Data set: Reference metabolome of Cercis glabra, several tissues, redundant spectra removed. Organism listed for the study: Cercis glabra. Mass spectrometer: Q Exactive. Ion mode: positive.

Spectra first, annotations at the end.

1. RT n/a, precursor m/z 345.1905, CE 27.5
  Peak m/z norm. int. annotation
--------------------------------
   69.0341        187   C4H5O+
   69.0705        229    C5H9+
   81.0704        410    C6H9+
   85.0288        163  C4H5O2+
   95.0858        115   C7H11+
   99.0807        236
  107.0857        100   C8H11+
  109.0651        108   C7H9O+
  121.1013        189   C9H13+
  123.1169        103   C9H15+
  125.0962        159
  139.1116        169
  165.1272         95 C11H17O+
  183.1377        999 C11H19O2+
2. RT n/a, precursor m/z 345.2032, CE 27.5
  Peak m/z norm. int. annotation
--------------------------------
   67.0548         64    C5H7+
   81.0704        200    C6H9+
   91.0545        139    C7H7+
   93.0700        182    C7H9+
   95.0858         67   C7H11+
  105.0701        172    C8H9+
  107.0857         75   C8H11+
  109.0264        274 C4H6NaO2+
  119.0854         70   C9H11+
  123.0414        136 C5H8NaO2+
  229.1194        148 C13H18NaO2+
  245.1506        999 C14H22NaO2+
  259.1661        320 C15H24NaO2+ (C4H6O2 lost)
  345.2035        417 precursor
3. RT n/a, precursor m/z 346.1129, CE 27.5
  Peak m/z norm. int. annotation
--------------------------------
   85.0288         47  C4H5O2+
  138.0547         70 C7H8NO2+
  148.0390        516 C8H6NO2+
  166.0496        999 C8H8NO3+
  184.0600        540 C8H10NO4+
  346.1117         45 precursor
4. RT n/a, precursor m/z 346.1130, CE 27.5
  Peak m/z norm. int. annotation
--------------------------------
   85.0288         45  C4H5O2+
  138.0547         74 C7H8NO2+
  148.0391        536 C8H6NO2+
  166.0496        999 C8H8NO3+
  184.0601        631 C8H10NO4+
  346.1117         56 precursor
5. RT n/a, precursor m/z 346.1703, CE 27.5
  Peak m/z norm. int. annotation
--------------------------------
   57.0343        340   C3H5O+
   59.0499        246   C3H7O+
   61.0291        252  C2H5O2+
   67.0549        274    C5H7+
   69.0341        355   C4H5O+
   71.0498        223   C4H7O+
   73.0290        301  C3H5O2+
   83.0496        535   C5H7O+
   84.0812        242
  113.0598        678  C6H9O2+
  130.0861        279
  131.0701        999 C6H11O3+
  149.0807        419 C6H13O4+
  167.0911        645 C6H15O5+
6. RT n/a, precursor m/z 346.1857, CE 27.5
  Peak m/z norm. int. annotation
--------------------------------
   69.0341         72   C4H5O+
   85.0288        278  C4H5O2+
   87.0445         70  C4H7O2+
   91.0545         48    C7H7+
   95.0494         96   C6H7O+
   97.0288         74  C5H5O2+
  105.0337        999   C7H5O+
  107.0494        648   C7H7O+
  115.0390         42  C5H7O3+
  123.0440         47  C7H7O2+
  127.0390         42  C6H7O3+
  131.0854        618  C10H11+
  143.0339         43  C6H7O4+
  149.0960        156 C10H13O+
7. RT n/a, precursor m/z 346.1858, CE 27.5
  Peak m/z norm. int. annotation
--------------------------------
   55.0550        183    C4H7+
   69.0341        251   C4H5O+
   79.0548        204    C6H7+
   81.0703        343    C6H9+
   85.0289        700  C4H5O2+
   87.0445        312  C4H7O2+
   91.0548        183    C7H7+
   93.0702        776    C7H9+
   97.0286        212  C5H5O2+
  105.0702        234    C8H9+
  111.0811        161  C7H11O+
  121.1012        999   C9H13+
  149.0960        260 C10H13O+
  167.1065        319 C10H15O2+
8. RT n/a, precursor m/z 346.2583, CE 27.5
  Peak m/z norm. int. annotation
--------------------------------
   55.0550        390    C4H7+
   67.0549        848    C5H7+
   69.0705        419    C5H9+
   79.0547        482    C6H7+
   81.0703        999    C6H9+
   83.0860        308   C6H11+
   91.0546        387    C7H7+
   93.0702        621    C7H9+
   95.0858        420   C7H11+
  105.0700        319    C8H9+
  107.0857        499   C8H11+
  109.1013        349   C8H13+
  195.1373        287
  275.2000        570 C18H27O2+ (H9NO3 lost)
9. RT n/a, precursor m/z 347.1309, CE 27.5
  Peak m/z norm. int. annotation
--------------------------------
   55.0549         18    C4H7+
   69.0340         18   C4H5O+
   85.0289         55  C4H5O2+
   93.0702         16    C7H9+
   97.0287         18  C5H5O2+
  167.0696         37 C9H11O3+
  185.0787         48 C7H14NaO4+
  190.0858         20
  203.0527         38 C6H12NaO6+
  301.1253        311 C12H22NaO7+ (CH2O2 lost)
  347.1304        999 precursor
10. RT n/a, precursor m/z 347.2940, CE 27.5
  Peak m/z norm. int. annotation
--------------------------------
   55.0550        303    C4H7+
   67.0548        399    C5H7+
   69.0704        374    C5H9+
   79.0549        272    C6H7+
   81.0704        999    C6H9+
   93.0702        794    C7H9+
   95.0859        909   C7H11+
  105.0703        490    C8H9+
  107.0857        649   C8H11+
  109.1015        404   C8H13+
  119.0857        433   C9H11+
  121.1014        543   C9H13+
  133.1008        488  C10H13+
  135.1168        237  C10H15+
11. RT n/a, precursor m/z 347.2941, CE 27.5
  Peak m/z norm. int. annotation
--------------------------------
   55.0550        261    C4H7+
   69.0706        999    C5H9+
   79.0547        295    C6H7+
   81.0704        874    C6H9+
   93.0702        568    C7H9+
   95.0858        536   C7H11+
  105.0702        271    C8H9+
  107.0860        378   C8H11+
  111.1170        476   C8H15+
  119.0854        345   C9H11+
  121.1011        536   C9H13+
  133.1010        273  C10H13+
  135.1167        257  C10H15+
  175.1475        339  C13H19+
12. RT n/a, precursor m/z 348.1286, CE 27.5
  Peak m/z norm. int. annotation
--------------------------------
   85.0289         94  C4H5O2+
  123.0441        999  C7H7O2+
  151.0388        155  C8H7O3+
  169.0492        211  C8H9O4+
13. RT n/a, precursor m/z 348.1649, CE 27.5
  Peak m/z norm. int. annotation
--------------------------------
   85.0289         54  C4H5O2+
   93.0703         48    C7H9+
  151.0752        999 C9H11O2+
  169.0856         57 C9H13O3+
14. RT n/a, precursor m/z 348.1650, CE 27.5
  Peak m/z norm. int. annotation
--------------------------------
   85.0289         56  C4H5O2+
   91.0546         46    C7H7+
   93.0702         44    C7H9+
  151.0752        999 C9H11O2+
  169.0855         63 C9H13O3+
15. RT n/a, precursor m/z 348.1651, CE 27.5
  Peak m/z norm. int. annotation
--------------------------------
   69.0342        102   C4H5O+
   85.0289        314  C4H5O2+
   97.0287         81  C5H5O2+
  107.0494        999   C7H7O+
  123.0441        172  C7H7O2+
  125.0595         90  C7H9O2+
  127.0389         44  C6H7O3+
  133.0283         67  C8H5O2+
  136.0613         52
  145.0494         43  C6H9O4+
  151.0388        312  C8H7O3+
  151.0753         60 C9H11O2+
  163.0388         73  C9H7O3+
  169.0493        248  C8H9O4+
16. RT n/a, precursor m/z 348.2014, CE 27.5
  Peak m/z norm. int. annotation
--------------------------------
   67.0549         40    C5H7+
  107.0857         95   C8H11+
  109.1014        999   C8H13+
  123.1170         54   C9H15+
  151.1117        429 C10H15O+
  169.1221        163 C10H17O2+
17. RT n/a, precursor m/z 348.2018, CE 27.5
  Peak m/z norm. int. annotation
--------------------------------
   67.0548         87    C5H7+
   69.0706        158    C5H9+
   81.0704        246    C6H9+
   85.0290        155  C4H5O2+
  107.0858        148   C8H11+
  109.1014        131   C8H13+
  123.1170        639   C9H15+
  135.0804         81  C9H11O+
  151.1117        784 C10H15O+
  153.0909        157 C9H13O2+
  169.1222        999 C10H17O2+
18. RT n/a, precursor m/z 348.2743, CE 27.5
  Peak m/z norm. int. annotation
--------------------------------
   60.0451        999  C2H6NO+
   67.0549        135    C5H7+
   79.0547        111    C6H7+
   81.0703        193    C6H9+
   91.0546         94    C7H7+
   93.0703        127    C7H9+
   95.0494         68   C6H7O+
   95.0859        113   C7H11+
  107.0857         77   C8H11+
  121.1012        101   C9H13+
  123.1169        114   C9H15+
  151.1115        120 C10H15O+
  330.2629        159 C18H36NO4+ (H2O lost)
  348.2737        537 precursor
19. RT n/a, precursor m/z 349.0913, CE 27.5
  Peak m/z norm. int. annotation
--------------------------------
   55.0187         61   C3H3O+
   81.0340        277   C5H5O+
   83.0132         56  C4H3O2+
   91.0545         51    C7H7+
  109.0286         85  C6H5O2+
  122.0362         77
  135.0437         62  C8H7O2+
  137.0234        123  C7H5O3+
  137.0595        999  C8H9O2+
  150.0673        128 C9H10O2+•
  151.0755         69 C9H11O2+
  193.0130        101  C9H5O5+
  317.0648        293 C16H13O7+ (CH4O lost)
  335.0753         97 C16H15O8+ (CH2 lost)
20. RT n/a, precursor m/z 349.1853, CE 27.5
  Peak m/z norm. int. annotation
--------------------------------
   67.0549        234    C5H7+
   69.0341        212   C4H5O+
   71.0497        377   C4H7O+
   81.0703        999    C6H9+
   85.0288        621  C4H5O2+
   93.0701        413    C7H9+
   97.0286        221  C5H5O2+
  105.0700        362    C8H9+
  107.0857        323   C8H11+
  109.1014        553   C8H13+
  123.1168        348   C9H15+
  133.1010        279  C10H13+
  151.1115        293 C10H15O+
  169.1219        469 C10H17O2+

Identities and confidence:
1 (345.1905): Level 3: related to the [M+H]+ ion of Megastigm-5-en-4-one 9-glucoside, CC1=C(CCC(C)OC2OC(CO)C(O)C(O)C2O)C(C)(C)CCC1=O, with -C2H4 (-28.0313 Da). Formula C17H28O7, [M+H]+. The formula is firmer than the structure.
2 (345.2032): Likely formula C19H30O4 ([M+Na]+, ion C19H30NaO4+).
3 (346.1129): The ion is C14H20NO9+.
4 (346.1130): The ion is C14H20NO9+.
5 (346.1703): The ion is C12H28NO10+.
6 (346.1857): Likely formula C16H24O7 ([M+NH4]+, ion C16H28NO7+).
Candidates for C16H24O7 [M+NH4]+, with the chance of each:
  Rhododendrin, CC(CCc1ccc(O)cc1)OC1OC(CO)C(O)C(O)C1O (0.18)
  CC(CC(O)c1ccccc1)OC1OC(CO)C(O)C(O)C1O (in silico) (0.05)
  CC(O)CCc1ccc(OC2OC(CO)C(O)C(O)C2O)cc1 (0.04)
  CC(O)CC(OC1OC(CO)C(O)C(O)C1O)c1ccccc1 (in silico) (0.04)
  other (0.69)
7 (346.1858): Likely formula C16H24O7 ([M+NH4]+, ion C16H28NO7+).
8 (346.2583): Likely formula C18H32O5 ([M+NH4]+, ion C18H36NO5+).
9 (347.1309): Likely formula C13H24O9 ([M+Na]+, ion C13H24NaO9+).
Candidates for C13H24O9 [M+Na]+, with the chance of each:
  O=C(O)C(O)CCCCCOC1OC(CO)C(O)C(O)C1O (in silico) (0.11)
  other (0.89)
10 (347.2940): The ion is C23H39O2+.
11 (347.2941): The ion is C23H39O2+.
12 (348.1286): The ion is C14H22NO9+. Likely class: Organooxygen compounds.
13 (348.1649): Likely formula C15H22O8 ([M+NH4]+, ion C15H26NO8+).
14 (348.1650): C15H22O8, [M+NH4]+: Homovanillyl alcohol 4-O-glucoside or an isomer (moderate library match). COc1cc(CCO)ccc1OC1OC(CO)C(O)C(O)C1O
15 (348.1651): Likely formula C15H22O8 ([M+NH4]+, ion C15H26NO8+).
16 (348.2014): The ion is C16H30NO7+.
17 (348.2018): Likely formula C16H26O7 ([M+NH4]+, ion C16H30NO7+).
18 (348.2743): The ion is C18H38NO5+.
19 (349.0913): Tentative composition C17H17O8+.
20 (349.1853): Likely formula C16H28O8 ([M+H]+, ion C16H29O8+).
